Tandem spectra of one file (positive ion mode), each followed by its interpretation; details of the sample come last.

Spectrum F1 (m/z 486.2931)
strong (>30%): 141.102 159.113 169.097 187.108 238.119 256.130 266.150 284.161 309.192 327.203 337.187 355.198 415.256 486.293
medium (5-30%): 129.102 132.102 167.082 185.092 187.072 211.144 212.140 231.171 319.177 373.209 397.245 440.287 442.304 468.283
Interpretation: Ion C22H40N5O7+, likely [M+H]+ of C22H39N5O7; structure open. Observed at 144 s.
Fragment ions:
  m/z 129.102 C6H13N2O+
  m/z 132.102 C6H14NO2+
  m/z 141.102 C7H13N2O+
  m/z 159.113 C7H15N2O2+
  m/z 167.082 C8H11N2O2+
  m/z 169.097 C8H13N2O2+
  m/z 185.092 C8H13N2O3+
  m/z 187.072 C7H11N2O4+
  m/z 187.108 C8H15N2O3+
  m/z 211.144 C11H19N2O2+
  m/z 212.140 C10H18N3O2+
  m/z 231.171 C11H23N2O3+
  m/z 238.119 C11H16N3O3+
  m/z 256.130 C11H18N3O4+
  m/z 266.150 C13H20N3O3+
  m/z 284.161 C13H22N3O4+
  m/z 309.192 C15H25N4O3+ (loss of C7H15NO4)
  m/z 319.177 C18H25NO4+•
  m/z 327.203 C15H27N4O4+ (loss of C7H13NO3)
  m/z 337.187 C16H25N4O4+ (loss of C6H15NO3)
  m/z 355.198 C16H27N4O5+ (loss of C6H13NO2)
  m/z 373.209 C16H29N4O6+ (loss of C6H11NO)
  m/z 397.245 C19H33N4O5+ (loss of C3H7NO2)
  m/z 415.256 C19H35N4O6+ (loss of C3H5NO)
  m/z 440.287 C21H38N5O5+ (loss of CH2O2)
  m/z 442.304 C21H40N5O5+ (loss of CO2)
  m/z 468.283 C22H38N5O6+ (loss of H2O)
  m/z 486.293 C22H40N5O7+ (precursor)

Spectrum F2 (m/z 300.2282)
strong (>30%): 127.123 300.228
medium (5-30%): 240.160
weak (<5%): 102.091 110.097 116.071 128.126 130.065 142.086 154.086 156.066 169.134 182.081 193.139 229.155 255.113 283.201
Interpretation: Formula only (level 4): C15H29N3O3, [M+H]+. Observed at 147 s.
Fragment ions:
  m/z 127.123 C7H15N2+ (loss of C8H15NO3)
  m/z 229.155 C11H21N2O3+ (loss of C4H9N)
  m/z 240.160 C13H22NO3+ (loss of C2H8N2)
  m/z 300.228 C15H30N3O3+ (precursor)

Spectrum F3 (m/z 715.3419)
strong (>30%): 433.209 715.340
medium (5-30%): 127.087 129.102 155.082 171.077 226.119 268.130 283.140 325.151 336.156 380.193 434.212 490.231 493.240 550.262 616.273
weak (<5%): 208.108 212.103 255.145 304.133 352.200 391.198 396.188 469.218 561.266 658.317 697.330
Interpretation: Ion C33H47N8O10+, likely [M+H]+ of C33H46N8O10; structure open. Observed at 151 s.
Fragment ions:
  m/z 127.087 C6H11N2O+
  m/z 129.102 C6H13N2O+
  m/z 155.082 C7H11N2O2+
  m/z 171.077 C7H11N2O3+
  m/z 208.108 C10H14N3O2+
  m/z 226.119 C10H16N3O3+
  m/z 268.130 C12H18N3O4+
  m/z 283.140 C12H19N4O4+
  m/z 304.133 C20H18NO2+
  m/z 380.193 C17H26N5O5+
  m/z 490.231 C23H32N5O7+
  m/z 493.240 C22H33N6O7+
  m/z 550.262 C24H36N7O8+ (loss of C9H11NO2)
  m/z 561.266 C26H37N6O8+ (loss of C7H10N2O2)
  m/z 616.273 C28H38N7O9+ (loss of C5H9NO)
  m/z 715.340 C33H47N8O10+ (precursor)

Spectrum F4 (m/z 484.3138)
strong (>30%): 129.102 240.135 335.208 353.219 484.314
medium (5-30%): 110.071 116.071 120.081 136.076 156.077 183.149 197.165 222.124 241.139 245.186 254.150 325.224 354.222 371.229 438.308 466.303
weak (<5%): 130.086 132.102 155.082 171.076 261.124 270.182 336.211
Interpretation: Ion C23H42N5O6+, likely [M+H]+ of C23H41N5O6; structure open. Observed at 155 s.
Fragment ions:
  m/z 110.071 C5H8N3+
  m/z 116.071 C5H10NO2+
  m/z 120.081 C8H10N+
  m/z 129.102 C6H13N2O+
  m/z 136.076 C8H10NO+
  m/z 156.077 C6H10N3O2+
  m/z 183.149 C10H19N2O+
  m/z 197.165 C11H21N2O+
  m/z 222.124 C11H16N3O2+
  m/z 240.135 C11H18N3O3+
  m/z 245.186 C12H25N2O3+
  m/z 254.150 C12H20N3O3+
  m/z 270.182 C13H24N3O3+
  m/z 325.224 C16H29N4O3+ (loss of C7H13NO3)
  m/z 335.208 C17H27N4O3+ (loss of C6H15NO3)
  m/z 353.219 C17H29N4O4+ (loss of C6H13NO2)
  m/z 371.229 C17H31N4O5+ (loss of C6H11NO)
  m/z 438.308 C22H40N5O4+ (loss of CH2O2)
  m/z 466.303 C23H40N5O5+ (loss of H2O)
  m/z 484.314 C23H42N5O6+ (precursor)

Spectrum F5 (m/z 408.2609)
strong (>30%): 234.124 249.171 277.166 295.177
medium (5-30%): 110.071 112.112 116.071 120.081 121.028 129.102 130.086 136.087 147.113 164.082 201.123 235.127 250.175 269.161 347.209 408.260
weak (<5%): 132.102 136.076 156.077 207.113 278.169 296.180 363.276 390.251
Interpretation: Ion C20H34N5O4+, likely [M+H]+ of C20H33N5O4; structure open. Observed at 172 s.
Fragment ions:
  m/z 110.071 C5H8N3+
  m/z 112.112 C7H14N+
  m/z 116.071 C5H10NO2+
  m/z 120.081 C8H10N+
  m/z 121.028 C7H5O2+
  m/z 129.102 C6H13N2O+
  m/z 130.086 C6H12NO2+
  m/z 136.087 C7H10N3+
  m/z 147.113 C6H15N2O2+
  m/z 164.082 C8H10N3O+
  m/z 201.123 C9H17N2O3+
  m/z 207.113 C11H15N2O2+
  m/z 234.124 C12H16N3O2+ (loss of C8H18N2O2)
  m/z 249.171 C13H21N4O+ (loss of C7H13NO3)
  m/z 269.161 C12H21N4O3+ (loss of C8H13NO)
  m/z 277.166 C14H21N4O2+ (loss of C6H13NO2)
  m/z 295.177 C14H23N4O3+ (loss of C6H11NO)
  m/z 347.209 C18H27N4O3+ (loss of C2H7NO)
  m/z 408.260 C20H34N5O4+ (precursor)

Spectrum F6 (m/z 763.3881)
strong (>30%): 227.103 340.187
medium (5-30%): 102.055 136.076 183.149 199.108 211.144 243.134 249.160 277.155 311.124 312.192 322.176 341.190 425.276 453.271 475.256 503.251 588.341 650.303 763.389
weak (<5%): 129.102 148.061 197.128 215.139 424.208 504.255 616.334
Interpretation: Ion C36H55N6O12+, likely [M+H]+ of C36H54N6O12; structure open. Class: Polypeptides. Observed at 178 s.
Fragment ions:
  m/z 102.055 C4H8NO2+
  m/z 136.076 C8H10NO+
  m/z 183.149 C10H19N2O+
  m/z 199.108 C9H15N2O3+
  m/z 211.144 C11H19N2O2+
  m/z 227.103 C10H15N2O4+
  m/z 243.134 C11H19N2O4+
  m/z 249.160 C14H21N2O2+
  m/z 277.155 C15H21N2O3+
  m/z 312.192 C15H26N3O4+
  m/z 322.176 C16H24N3O4+
  m/z 340.187 C16H26N3O5+
  m/z 588.341 C30H46N5O7+ (loss of C6H9NO5)
  m/z 650.303 C30H44N5O11+ (loss of C6H11NO)
  m/z 763.389 C36H55N6O12+ (precursor)

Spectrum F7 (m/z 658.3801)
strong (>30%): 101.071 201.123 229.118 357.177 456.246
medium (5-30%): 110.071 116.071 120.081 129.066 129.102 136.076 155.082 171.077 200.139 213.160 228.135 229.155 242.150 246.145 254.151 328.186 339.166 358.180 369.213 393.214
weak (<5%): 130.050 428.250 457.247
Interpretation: Ion C29H52N7O10+, likely [M+H]+ of C29H51N7O10; structure open. Observed at 180 s.
Fragment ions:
  m/z 101.071 C4H9N2O+
  m/z 110.071 C5H8N3+
  m/z 116.071 C5H10NO2+
  m/z 120.081 C8H10N+
  m/z 129.066 C5H9N2O2+
  m/z 129.102 C6H13N2O+
  m/z 130.050 C5H8NO3+
  m/z 136.076 C8H10NO+
  m/z 155.082 C7H11N2O2+
  m/z 171.077 C7H11N2O3+
  m/z 200.139 C9H18N3O2+
  m/z 201.123 C9H17N2O3+
  m/z 213.160 C11H21N2O2+
  m/z 228.135 C10H18N3O3+
  m/z 229.118 C10H17N2O4+
  m/z 229.155 C11H21N2O3+
  m/z 242.150 C11H20N3O3+
  m/z 246.145 C10H20N3O4+
  m/z 254.151 C12H20N3O3+
  m/z 328.186 C15H26N3O5+
  m/z 456.246 C20H34N5O7+

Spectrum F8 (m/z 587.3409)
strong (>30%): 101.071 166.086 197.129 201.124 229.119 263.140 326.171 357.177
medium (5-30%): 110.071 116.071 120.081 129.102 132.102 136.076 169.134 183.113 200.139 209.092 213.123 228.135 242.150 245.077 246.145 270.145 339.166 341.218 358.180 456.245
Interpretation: Ion C26H47N6O9+, likely [M+H]+ of C26H46N6O9; structure open. Class: Carboxylic acids and derivatives. Observed at 188 s.
Fragment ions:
  m/z 101.071 C4H9N2O+
  m/z 110.071 C5H8N3+
  m/z 116.071 C5H10NO2+
  m/z 120.081 C8H10N+
  m/z 129.102 C6H13N2O+
  m/z 132.102 C6H14NO2+
  m/z 136.076 C8H10NO+
  m/z 166.086 C9H12NO2+
  m/z 169.134 C9H17N2O+
  m/z 183.113 C9H15N2O2+
  m/z 197.129 C10H17N2O2+
  m/z 200.139 C9H18N3O2+
  m/z 201.124 C9H17N2O3+
  m/z 209.092 C10H13N2O3+
  m/z 213.123 C10H17N2O3+
  m/z 228.135 C10H18N3O3+
  m/z 229.119 C10H17N2O4+
  m/z 242.150 C11H20N3O3+
  m/z 245.077 C9H13N2O6+
  m/z 246.145 C10H20N3O4+
  m/z 263.140 C14H19N2O3+
  m/z 270.145 C12H20N3O4+
  m/z 326.171 C15H24N3O5+
  m/z 357.177 C15H25N4O6+
  m/z 456.245 C20H34N5O7+ (loss of C6H13NO2)

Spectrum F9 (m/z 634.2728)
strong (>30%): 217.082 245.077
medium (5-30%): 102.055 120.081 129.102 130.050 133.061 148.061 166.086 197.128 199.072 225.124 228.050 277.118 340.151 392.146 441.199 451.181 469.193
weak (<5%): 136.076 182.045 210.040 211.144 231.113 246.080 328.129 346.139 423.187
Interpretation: Ion C29H40N5O11+, likely [M+H]+ of C29H39N5O11; structure open. Class: Polypeptides. Observed at 202 s.
Fragment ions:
  m/z 102.055 C4H8NO2+
  m/z 120.081 C8H10N+
  m/z 129.102 C6H13N2O+
  m/z 130.050 C5H8NO3+
  m/z 133.061 C4H9N2O3+
  m/z 148.061 C5H10NO4+
  m/z 166.086 C9H12NO2+
  m/z 197.128 C10H17N2O2+
  m/z 199.072 C8H11N2O4+
  m/z 210.040 C9H8NO5+
  m/z 217.082 C8H13N2O5+
  m/z 225.124 C11H17N2O3+
  m/z 228.050 C9H10NO6+
  m/z 231.113 C13H15N2O2+
  m/z 245.077 C9H13N2O6+
  m/z 277.118 C14H17N2O4+
  m/z 340.151 C15H22N3O6+
  m/z 392.146 C18H22N3O7+
  m/z 441.199 C19H29N4O8+ (loss of C10H11NO3)
  m/z 451.181 C20H27N4O8+ (loss of C9H13NO3)
  m/z 469.193 C20H29N4O9+ (loss of C9H11NO2)

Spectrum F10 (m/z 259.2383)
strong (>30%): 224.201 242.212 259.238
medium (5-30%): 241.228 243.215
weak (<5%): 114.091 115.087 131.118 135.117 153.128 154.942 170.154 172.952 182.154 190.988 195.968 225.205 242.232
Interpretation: Ion C14H31N2O2+, likely [M+H]+ of C14H30N2O2; structure open. Observed at 222 s.
Fragment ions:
  m/z 114.091 C6H12NO+ (loss of C8H19NO)
  m/z 224.201 C14H26NO+ (loss of H2O + NH3)
  m/z 241.228 C14H29N2O+ (loss of H2O)
  m/z 242.212 C14H28NO2+ (loss of NH3)
  m/z 259.238 C14H31N2O2+ (precursor)
Structure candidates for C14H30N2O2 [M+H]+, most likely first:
  0.12 3-hydroxydecanoyl putrescine, CCCCCCCC(O)CC(=O)NCCCCN (in silico)
  0.88 other

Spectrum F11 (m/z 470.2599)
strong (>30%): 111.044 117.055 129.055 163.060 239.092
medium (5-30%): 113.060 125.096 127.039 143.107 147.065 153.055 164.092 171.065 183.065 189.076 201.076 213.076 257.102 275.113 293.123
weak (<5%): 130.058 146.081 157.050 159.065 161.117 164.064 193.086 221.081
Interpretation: Ion C20H40NO11+, likely [M+NH4]+ of C20H36O11; structure open. Observed at 224 s.
Fragment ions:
  m/z 111.044 C6H7O2+
  m/z 113.060 C6H9O2+
  m/z 117.055 C5H9O3+
  m/z 125.096 C8H13O+
  m/z 127.039 C6H7O3+
  m/z 129.055 C6H9O3+
  m/z 143.107 C8H15O2+
  m/z 147.065 C6H11O4+
  m/z 153.055 C8H9O3+
  m/z 157.050 C7H9O4+
  m/z 159.065 C7H11O4+
  m/z 163.060 C6H11O5+
  m/z 164.092 C6H14NO4+
  m/z 171.065 C8H11O4+
  m/z 183.065 C9H11O4+
  m/z 189.076 C8H13O5+
  m/z 201.076 C9H13O5+
  m/z 213.076 C10H13O5+
  m/z 239.092 C12H15O5+
  m/z 257.102 C12H17O6+
  m/z 293.123 C12H21O8+ (loss of C8H19NO3)

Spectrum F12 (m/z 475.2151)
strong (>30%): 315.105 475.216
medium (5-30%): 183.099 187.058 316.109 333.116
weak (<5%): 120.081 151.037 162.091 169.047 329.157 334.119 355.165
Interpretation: Ion C20H36NaO11+, likely [M+Na]+ of C20H36O11; structure open. Class: Fatty Acyls. Observed at 224 s.
Fragment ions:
  m/z 169.047 C6H10NaO4+
  m/z 183.099 C8H16NaO3+
  m/z 187.058 C6H12NaO5+
  m/z 315.105 C12H20NaO8+ (loss of C8H16O3)
  m/z 333.116 C12H22NaO9+ (loss of C8H14O2)
  m/z 475.216 C20H36NaO11+ (precursor)

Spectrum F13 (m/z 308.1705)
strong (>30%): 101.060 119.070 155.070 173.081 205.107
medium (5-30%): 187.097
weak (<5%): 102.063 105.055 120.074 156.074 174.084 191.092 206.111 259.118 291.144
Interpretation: Ion C13H26NO7+, likely [M+NH4]+ of C13H22O7; structure open. Observed at 236 s.
Fragment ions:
  m/z 101.060 C5H9O2+
  m/z 119.070 C5H11O3+ (loss of C8H15NO4)
  m/z 155.070 C8H11O3+ (loss of C5H15NO4)
  m/z 173.081 C8H13O4+ (loss of C5H13NO3)
  m/z 187.097 C9H15O4+ (loss of C4H11NO3)
  m/z 191.092 C8H15O5+ (loss of C5H11NO2)
  m/z 205.107 C9H17O5+ (loss of C4H9NO2)
Structure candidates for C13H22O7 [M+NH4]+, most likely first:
  0.51 COC(=O)CC(C)OC(=O)CC(C)OC(=O)CC(C)O
  0.49 other

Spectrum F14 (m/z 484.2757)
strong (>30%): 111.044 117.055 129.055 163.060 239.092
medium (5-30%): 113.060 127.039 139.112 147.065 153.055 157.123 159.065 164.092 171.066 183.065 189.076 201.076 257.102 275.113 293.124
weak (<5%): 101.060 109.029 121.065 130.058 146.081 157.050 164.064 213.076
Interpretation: Ion C21H42NO11+, likely [M+NH4]+ of C21H38O11; structure open. Observed at 255 s.
Fragment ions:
  m/z 109.029 C6H5O2+
  m/z 111.044 C6H7O2+
  m/z 113.060 C6H9O2+
  m/z 117.055 C5H9O3+
  m/z 127.039 C6H7O3+
  m/z 129.055 C6H9O3+
  m/z 139.112 C9H15O+
  m/z 147.065 C6H11O4+
  m/z 153.055 C8H9O3+
  m/z 157.123 C9H17O2+
  m/z 159.065 C7H11O4+
  m/z 163.060 C6H11O5+
  m/z 164.092 C6H14NO4+
  m/z 171.066 C8H11O4+
  m/z 183.065 C9H11O4+
  m/z 189.076 C8H13O5+
  m/z 201.076 C9H13O5+
  m/z 213.076 C10H13O5+
  m/z 239.092 C12H15O5+
  m/z 257.102 C12H17O6+
  m/z 293.124 C12H21O8+ (loss of C9H21NO3)

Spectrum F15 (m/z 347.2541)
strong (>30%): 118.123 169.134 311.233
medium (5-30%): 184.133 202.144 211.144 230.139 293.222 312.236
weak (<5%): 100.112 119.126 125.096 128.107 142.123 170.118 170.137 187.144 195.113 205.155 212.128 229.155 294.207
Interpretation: Ion C17H35N2O5+, likely [M+H]+ of C17H34N2O5; structure open. Observed at 259 s.
Fragment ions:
  m/z 100.112 C6H14N+
  m/z 118.123 C6H16NO+
  m/z 169.134 C9H17N2O+ (loss of C8H18O4)
  m/z 184.133 C10H18NO2+ (loss of C7H17NO3)
  m/z 187.144 C9H19N2O2+ (loss of C8H16O3)
  m/z 202.144 C10H20NO3+ (loss of C7H15NO2)
  m/z 230.139 C11H20NO4+ (loss of C6H15NO)
  m/z 293.222 C17H29N2O2+ (loss of 3 H2O)
  m/z 311.233 C17H31N2O3+ (loss of 2 H2O)

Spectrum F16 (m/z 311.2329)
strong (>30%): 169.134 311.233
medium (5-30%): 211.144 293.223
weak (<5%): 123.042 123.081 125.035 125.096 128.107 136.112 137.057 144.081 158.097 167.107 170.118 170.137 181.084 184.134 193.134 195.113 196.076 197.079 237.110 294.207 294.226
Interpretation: Tentative composition C17H31N2O3+. Possibly an in-source product of F15. Observed at 259 s.
Fragment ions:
  m/z 128.107 C7H14NO+ (loss of C10H17NO2)
  m/z 169.134 C9H17N2O+ (loss of C8H14O2)
  m/z 211.144 C11H19N2O2+ (loss of C6H12O)
  m/z 293.223 C17H29N2O2+ (loss of H2O)
  m/z 311.233 C17H31N2O3+ (precursor)

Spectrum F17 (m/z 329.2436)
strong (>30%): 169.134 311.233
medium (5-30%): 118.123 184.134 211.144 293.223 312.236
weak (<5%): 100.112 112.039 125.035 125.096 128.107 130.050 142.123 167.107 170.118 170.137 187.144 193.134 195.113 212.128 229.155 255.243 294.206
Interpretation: Ion C17H33N2O4+, likely [M+H]+ of C17H32N2O4; structure open. Observed at 259 s.
Fragment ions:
  m/z 118.123 C6H16NO+
  m/z 169.134 C9H17N2O+ (loss of C8H16O3)
  m/z 184.134 C10H18NO2+ (loss of C7H15NO2)
  m/z 211.144 C11H19N2O2+ (loss of C6H14O2)
  m/z 229.155 C11H21N2O3+ (loss of C6H12O)
  m/z 293.223 C17H29N2O2+ (loss of 2 H2O)
  m/z 311.233 C17H31N2O3+ (loss of H2O)

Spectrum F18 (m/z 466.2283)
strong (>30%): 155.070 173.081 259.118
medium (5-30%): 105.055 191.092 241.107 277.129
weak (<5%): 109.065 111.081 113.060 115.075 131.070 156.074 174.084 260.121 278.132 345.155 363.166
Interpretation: Ion C20H36NO11+, likely [M+NH4]+ of C20H32O11; structure open. Class: Carboxylic acids and derivatives. Observed at 283 s.
Fragment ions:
  m/z 105.055 C4H9O3+
  m/z 155.070 C8H11O3+
  m/z 173.081 C8H13O4+
  m/z 191.092 C8H15O5+
  m/z 241.107 C12H17O5+
  m/z 259.118 C12H19O6+
  m/z 277.129 C12H21O7+ (loss of C8H15NO4)
  m/z 345.155 C16H25O8+ (loss of C4H11NO3)
Structure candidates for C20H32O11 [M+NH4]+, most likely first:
  0.38 CC(O)CC(=O)OC(C)CC(=O)OC(C)CC(=O)OC(C)CC(=O)OC(C)CC(=O)O
  0.62 other

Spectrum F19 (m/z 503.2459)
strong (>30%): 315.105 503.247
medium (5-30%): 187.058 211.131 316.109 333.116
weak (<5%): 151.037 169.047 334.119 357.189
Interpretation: Ion C22H40NaO11+, likely [M+Na]+ of C22H40O11; structure open. Class: Fatty Acyls. Observed at 284 s.
Fragment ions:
  m/z 169.047 C6H10NaO4+
  m/z 187.058 C6H12NaO5+
  m/z 211.131 C10H20NaO3+
  m/z 315.105 C12H20NaO8+ (loss of C10H20O3)
  m/z 333.116 C12H22NaO9+ (loss of C10H18O2)
  m/z 503.247 C22H40NaO11+ (precursor)
Structure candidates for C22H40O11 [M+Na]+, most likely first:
  0.13 CCCCCCCC(CC(=O)O)OC1OC(C)C(O)C(OC2OC(C)C(O)C(O)C2O)C1O
  0.12 CCCCCCCC(CC(=O)O)OC1OC(C)C(O)C(O)C1OC1OC(C)C(O)C(O)C1O
  0.75 other

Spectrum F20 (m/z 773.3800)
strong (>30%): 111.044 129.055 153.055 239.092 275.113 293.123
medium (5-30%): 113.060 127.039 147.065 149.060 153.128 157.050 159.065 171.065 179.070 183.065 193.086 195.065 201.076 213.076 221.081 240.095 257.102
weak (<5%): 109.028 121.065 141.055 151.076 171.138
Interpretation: The ion is C34H61O19+. Observed at 285 s.
Fragment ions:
  m/z 109.028 C6H5O2+
  m/z 111.044 C6H7O2+
  m/z 113.060 C6H9O2+
  m/z 121.065 C8H9O+
  m/z 127.039 C6H7O3+
  m/z 129.055 C6H9O3+
  m/z 141.055 C7H9O3+
  m/z 147.065 C6H11O4+
  m/z 149.060 C9H9O2+
  m/z 151.076 C9H11O2+
  m/z 153.055 C8H9O3+
  m/z 153.128 C10H17O+
  m/z 157.050 C7H9O4+
  m/z 159.065 C7H11O4+
  m/z 171.065 C8H11O4+
  m/z 171.138 C10H19O2+
  m/z 179.070 C10H11O3+
  m/z 183.065 C9H11O4+
  m/z 193.086 C11H13O3+
  m/z 195.065 C10H11O4+
  m/z 201.076 C9H13O5+
  m/z 213.076 C10H13O5+
  m/z 221.081 C12H13O4+
  m/z 239.092 C12H15O5+
  m/z 257.102 C12H17O6+
  m/z 275.113 C12H19O7+
  m/z 293.123 C12H21O8+

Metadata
Species: Variovorax sp. YR634
Acquired on: Q Exactive
Method: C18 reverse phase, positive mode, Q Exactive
Medium: R2A
Extract: methanol-water (1:1)
Material: culture supernatant
Strain: Variovorax sp. YR634
Dataset: Populus trees 153 microbial isolates
Tags: Populus tree, Plant-microbiome
